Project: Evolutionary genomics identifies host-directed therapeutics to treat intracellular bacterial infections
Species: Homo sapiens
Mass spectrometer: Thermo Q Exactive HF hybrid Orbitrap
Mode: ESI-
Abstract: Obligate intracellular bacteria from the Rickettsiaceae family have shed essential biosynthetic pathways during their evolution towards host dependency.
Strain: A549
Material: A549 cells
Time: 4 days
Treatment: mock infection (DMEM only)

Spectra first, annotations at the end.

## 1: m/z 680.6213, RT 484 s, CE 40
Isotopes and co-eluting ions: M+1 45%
59.0126 66
68.9548 4
68.9584 2
203.8979 2
206.7716 1
237.2226 7 C16H29O-
263.2394 4
266.2490 2
301.7771 7
301.8181 3
321.3161 11 C22H41O-
337.3516 3
338.3445 4
349.3487 2
364.3583 30 C24H46NO-
380.3524 4
392.3917 5
572.5787 3
588.5670 2
590.5868 4 C39H76NO2- (C3H6O3 lost)
620.5989 100 C40H78NO3- (C2H4O2 lost)
627.3788 2
## 2: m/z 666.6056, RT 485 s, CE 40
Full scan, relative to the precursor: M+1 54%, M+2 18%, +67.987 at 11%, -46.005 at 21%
59.0127 26
82.9088 8
189.1657 7
301.7637 7
301.7987 24
364.3583 25 C24H46NO-
455.8727 9
620.5999 100 C40H78NO3- (CH2O2 lost)
## 3: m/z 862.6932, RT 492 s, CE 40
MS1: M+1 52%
78.9581 14 O3P-
255.2329 100 C16H31O2-
301.7833 29
311.2962 18 C20H39O2-
339.3267 55 C22H43O2-
616.5420 14 C36H75NO4P-
649.4494 15
788.6525 99 C45H91NO7P- (C3H6O2 lost)
## 4: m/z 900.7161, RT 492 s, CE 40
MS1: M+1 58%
71.0126 26
78.9580 15
82.0626 4
85.0283 4
89.0235 18 C3H5O3-
101.0234 13 C4H5O3-
113.0237 6 C5H5O3-
119.0344 9 C4H7O4-
179.0562 5 C6H11O6-
248.8900 5
281.2498 8
301.7679 8
301.8075 12
351.3625 8 C24H47O-
365.3435 16
391.3587 17 C26H47O2-
660.6312 14 C43H82NO3-
678.6462 10
840.6917 100 C49H94NO9- (C2H4O2 lost)
## 5: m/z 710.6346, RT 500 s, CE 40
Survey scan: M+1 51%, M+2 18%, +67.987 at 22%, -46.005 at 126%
61.9870 80
75.0076 2
193.1622 1
237.2221 3
239.2385 3
250.2524 2
263.2368 2
266.2505 3
280.2656 2
301.7779 6
303.2491 1
329.2350 2
337.3475 20 C23H45O-
365.3411 4 C24H45O2-
383.3531 3
408.3862 5
461.2262 1
664.4944 3
664.6256 100 C42H82NO4- (CH2O2 lost)
## 6: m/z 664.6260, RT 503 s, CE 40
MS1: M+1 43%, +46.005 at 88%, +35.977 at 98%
70.0288 1
166.1529 1
166.1658 1
237.2226 5 C16H29O-
239.2377 3 C16H31O-
250.2551 1
266.2491 2 C17H32NO-
280.2646 1
282.0824 1
298.2740 1
301.7806 2
335.3324 1 C23H43O-
337.3474 22 C23H45O-
345.2773 1
365.3427 5 C24H45O2-
382.3713 1
383.3536 4 C24H47O3-
408.3843 3 C26H50NO2-
424.3801 2 C26H50NO3-
557.2876 1
616.6024 2 C41H78NO2- (CH4O2 lost)
646.6185 1
664.6254 100 C42H82NO4- precursor
## 7: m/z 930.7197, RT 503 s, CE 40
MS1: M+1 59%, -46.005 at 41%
78.9578 16
96.9591 6
168.0423 4 C4H11NO4P-
255.2328 100 C16H31O2-
265.1488 12
283.2634 4 C18H35O2-
288.7314 4
301.7981 18
365.3419 19 C24H45O2-
393.3740 75 C26H49O2-
488.1416 4
601.7444 4
856.6815 95 C49H95NO8P- (C3H6O2 lost)
## 8: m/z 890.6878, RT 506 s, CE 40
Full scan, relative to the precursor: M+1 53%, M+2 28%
78.9580 81 O3P-
104.1263 18
168.0420 18 C4H11NO4P-
227.2015 56 C14H27O2-
255.2333 100 C16H31O2-
296.7719 20
301.7993 85
367.3577 41 C24H47O2-
830.6675 88
## 9: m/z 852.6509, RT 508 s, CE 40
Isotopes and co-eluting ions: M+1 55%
61.9873 26
82.0483 10
240.1732 11 C10H27NO3P-
277.2191 13
301.8033 16
305.2487 100 C20H33O2-
336.2332 10 C23H30NO-
367.3575 53 C24H47O2-
733.6805 11
764.5039 12
852.6508 26 C49H91NO8P- precursor
## 10: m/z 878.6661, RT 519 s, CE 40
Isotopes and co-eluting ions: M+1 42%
78.9578 21
196.0374 10 C5H11NO5P-
299.8023 8
301.8026 14
303.2329 100 C20H31O2-
395.3905 50
506.8384 8
534.1688 8
584.5837 8
833.7303 8
878.6611 31 C51H93NO8P- precursor
## 11: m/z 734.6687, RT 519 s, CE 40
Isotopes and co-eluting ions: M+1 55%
57.0334 2
59.0125 81
74.9599 4
74.9643 3
83.0240 11
85.0032 4
197.0288 2
237.2218 8 C16H29O-
257.1609 2
263.2378 5 C18H31O-
301.7925 3
347.3144 2
375.3631 8 C26H47O-
392.3899 5 C26H50NO-
393.3747 4
418.4055 38 C28H52NO-
434.4035 2
626.6220 3
644.6317 4
674.6462 100 C44H84NO3- (C2H4O2 lost)
## 12: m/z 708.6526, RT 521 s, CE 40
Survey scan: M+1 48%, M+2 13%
57.0335 2
59.0125 76
71.9143 1
72.0692 3
109.1334 1
118.1391 1
237.2212 9 C16H29O-
263.2388 5
266.2485 2
301.8044 4
349.3477 14 C24H45O-
365.3803 2
366.3746 6 C24H48NO-
367.3591 3
390.3672 1
392.3901 38 C26H50NO-
392.4460 2
408.3857 2
505.6552 1
600.6105 3
618.6197 2
648.6304 100 C42H82NO3- (C2H4O2 lost)
## 13: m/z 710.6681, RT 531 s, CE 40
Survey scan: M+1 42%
59.0129 74 C2H3O2-
61.9873 31
70.0160 13
91.8866 14
134.1713 12
173.0953 14
175.9163 14
301.7974 60
348.2373 15
389.1382 14
392.3906 44 C26H50NO-
588.0264 17
650.6438 100 C42H84NO3- (C2H4O2 lost)
## 14: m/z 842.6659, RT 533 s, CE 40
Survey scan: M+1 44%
78.9580 20 O3P-
128.8952 10
281.2482 100 C18H33O2-
301.7935 17
381.3752 31
455.0764 9
501.0486 9
842.6604 20 C48H93NO8P- precursor
## 15: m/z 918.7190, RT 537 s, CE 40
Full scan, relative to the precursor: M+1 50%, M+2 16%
113.8439 10
255.2330 100 C16H31O2-
301.7790 50
395.3889 46 C26H51O2-
590.6519 12
858.6907 53
## 16: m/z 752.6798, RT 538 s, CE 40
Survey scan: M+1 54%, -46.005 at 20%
61.9871 21
89.0234 17 C3H5O3-
108.1171 14
187.2111 16
301.7852 61
411.3830 17 C26H51O3-
692.6558 100 C44H86NO4- (C2H4O2 lost)
## 17: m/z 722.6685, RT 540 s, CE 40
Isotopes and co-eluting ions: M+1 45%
57.9744 3
59.0125 73
76.0069 3
190.8244 3
217.1880 4
237.2225 8 C16H29O-
263.2375 5 C18H31O-
363.3659 8
380.3898 6 C25H50NO-
406.3055 3
406.4045 31 C27H52NO-
436.2607 3
452.8594 3
662.6466 100 C43H84NO3- (C2H4O2 lost)
## 18: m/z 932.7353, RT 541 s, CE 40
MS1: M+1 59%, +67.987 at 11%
78.9579 13
139.0499 6
168.0415 7
255.2332 100 C16H31O2-
296.9431 7
301.7757 16
301.8109 10
395.3893 62 C26H51O2-
815.8574 8
858.6967 63 C49H97NO8P- (C3H6O2 lost)
## 19: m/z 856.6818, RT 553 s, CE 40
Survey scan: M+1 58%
78.9579 11
235.9406 4
278.3397 4
281.2487 100 C18H33O2-
301.8084 13
331.2848 4
395.3907 35
546.4062 4
742.2863 4
744.0975 4
856.6776 16 C49H95NO8P- precursor
## 20: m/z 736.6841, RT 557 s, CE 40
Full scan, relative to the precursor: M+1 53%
59.0125 81
81.0350 3
237.2226 10 C16H29O-
263.2379 4 C18H31O-
301.7815 10
377.3787 8 C26H49O-
394.4059 8 C26H52NO-
395.3904 5
420.4216 44 C28H54NO-
436.4189 5
646.6562 4
676.6616 100 C44H86NO3- (C2H4O2 lost)
## 21: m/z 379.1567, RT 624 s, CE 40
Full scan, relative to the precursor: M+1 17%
61.9872 50
183.0119 37 C8H7O3S-
222.1575 24
297.1523 57 C16H25O3S- (C2H3NaO2 lost)
301.7892 25
311.1692 100 C17H27O3S- (CHNaO2 lost)
379.1578 21 C18H28NaO5S- precursor

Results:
1 (680.6213): Composition C42H82NO5-; not identified further. Class: Sphingolipids. (p = 1.00)
2 (666.6056): Composition C41H80NO5-; not identified further. Class: Sphingolipids.
3 (862.6932): Ion C48H97NO9P-, likely [M+CH3COO]- of C46H94NO7P; structure open. Class: Glycerophospholipids. (p = 0.96)
4 (900.7161): Composition C51H98NO11-; not identified further. (p = 0.98)
5 (710.6346): Composition C43H84NO6-; not identified further. Class: Organooxygen compounds. (p = 0.97)
6 (664.6260): Composition C42H82NO4-; not identified further.
7 (930.7197): PC 16:0_26:1, C50H98NO8P, [M+CH3COO]-; phosphatidylcholine by its class-specific fragments.
8 (890.6878): Lipid: PC 16:0_24:0 (C48H96NO8P, [M+HCOO]-).
9 (852.6509): Composition C49H91NO8P-; not identified further. Class: Glycerophospholipids.
10 (878.6661): Head-group and chain ions give phosphatidylethanolamine: PE 20:4_26:0, C51H94NO8P, [M-H]-.
11 (734.6687): Composition C46H88NO5-; not identified further. Class: Sphingolipids.
12 (708.6526): Composition C44H86NO5-; not identified further. Class: Sphingolipids. (p = 1.00)
13 (710.6681): Composition C44H88NO5-; not identified further. Class: Sphingolipids. (p = 1.00)
14 (842.6659): Composition C48H93NO8P-; not identified further. Class: Glycerophospholipids. (p = 0.94)
15 (918.7190): phosphatidylcholine; PC 16:0_26:0; C50H100NO8P; [M+HCOO]-.
16 (752.6798): Composition C46H90NO6-; not identified further. Class: Sphingolipids. (p = 1.00)
17 (722.6685): Composition C45H88NO5-; not identified further. Class: Sphingolipids. (p = 1.00)
18 (932.7353): PC 16:0_26:0, C50H100NO8P, [M+CH3COO]-; phosphatidylcholine by its class-specific fragments. The spectrum gives chain length, not branching or attachment site.
19 (856.6818): Ion C49H95NO8P-, likely [M-H]- of C49H96NO8P; structure open. Class: Glycerophospholipids.
20 (736.6841): Composition C46H90NO5-; not identified further. Class: Sphingolipids. (p = 1.00)
21 (379.1567): Composition C18H28NaO5S-; not identified further. Class: Benzene and substituted derivatives. Another ion of the same compound would help confirm this.
